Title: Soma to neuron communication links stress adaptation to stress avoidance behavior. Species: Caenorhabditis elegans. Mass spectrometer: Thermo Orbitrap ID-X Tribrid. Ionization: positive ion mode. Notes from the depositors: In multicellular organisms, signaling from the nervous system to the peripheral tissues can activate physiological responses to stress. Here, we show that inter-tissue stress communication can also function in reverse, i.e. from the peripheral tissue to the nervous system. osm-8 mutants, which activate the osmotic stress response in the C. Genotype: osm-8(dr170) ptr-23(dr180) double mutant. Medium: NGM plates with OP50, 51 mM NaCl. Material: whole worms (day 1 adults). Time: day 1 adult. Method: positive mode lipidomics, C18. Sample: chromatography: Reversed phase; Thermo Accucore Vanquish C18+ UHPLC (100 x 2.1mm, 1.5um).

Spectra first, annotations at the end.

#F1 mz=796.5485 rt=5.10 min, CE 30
86.0963 (4) 184.0731 (100) [C5H15NO4P+] 185.0771 (4)
#F2 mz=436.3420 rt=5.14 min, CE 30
57.0698 (8) [C4H9+] 71.0854 (16) [C5H11+] 149.0231 (100) [C8H5O3+] 167.0336 (24) [C8H7O4+]
#F3 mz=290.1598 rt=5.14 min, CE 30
51.9875 (18) 71.8825 (25) 101.0596 (23) [C5H9O2+] 127.0755 (38) [C7H11O2+] 169.0854 (100) [C9H13O3+] 185.1170 (21) [C10H17O3+] 227.1269 (28) [C12H19O4+ loss of CH5NO2]
#F4 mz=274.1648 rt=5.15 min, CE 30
78.9313 (39) 109.0641 (40) [C7H9O+] 113.0594 (100) [C6H9O2+] 193.1219 (93) [C12H17O2+ loss of CH7NO3] 221.1177 (51) [C13H17O3+ loss of 2 H2O + NH3] 239.1273 (98) [C13H19O4+ loss of H2O + NH3] 257.1389 (45) [C13H21O5+ loss of NH3]
#F5 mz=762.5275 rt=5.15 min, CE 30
148.9489 (3) 184.0732 (100) [C5H15NO4P+] 185.0768 (7)
#F6 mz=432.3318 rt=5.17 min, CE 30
59.0603 (22) 88.1121 (80) 154.1348 (18) 159.0653 (100) [C7H11O4+] 279.9854 (20) 355.2850 (71)
#F7 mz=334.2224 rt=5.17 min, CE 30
69.0699 (35) [C5H9+] 81.0694 (25) [C6H9+] 97.0647 (100) [C6H9O+] 101.0595 (57) [C5H9O2+] 111.0799 (26) [C7H11O+] 113.0596 (68) [C6H9O2+] 115.0751 (36) [C6H11O2+] 198.9653 (22) 266.2513 (26)
#F8 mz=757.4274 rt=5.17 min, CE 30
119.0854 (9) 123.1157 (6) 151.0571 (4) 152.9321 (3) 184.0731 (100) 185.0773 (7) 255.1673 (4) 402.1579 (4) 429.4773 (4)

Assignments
F1 (796.5485): Likely formula C44H78NO9P ([M+H]+, ion C44H79NO9P+).
F2 (436.3420): Likely formula C26H42O4 ([M+NH4]+, ion C26H46NO4+). Class: Benzene and substituted derivatives.
F3 (290.1598): Likely formula C13H20O6 ([M+NH4]+, ion C13H24NO6+). Estimated probability 0.83.
F4 (274.1648): Likely formula C13H20O5 ([M+NH4]+, ion C13H24NO5+). Estimated probability 0.98.
F5 (762.5275): Composition C40H77NO10P+; not identified further. Estimated probability 0.92.
F6 (432.3318): Composition C23H46NO6+; not identified further.
F7 (334.2224): Composition C16H32NO6+; not identified further.
F8 (757.4274): No confident match or formula.
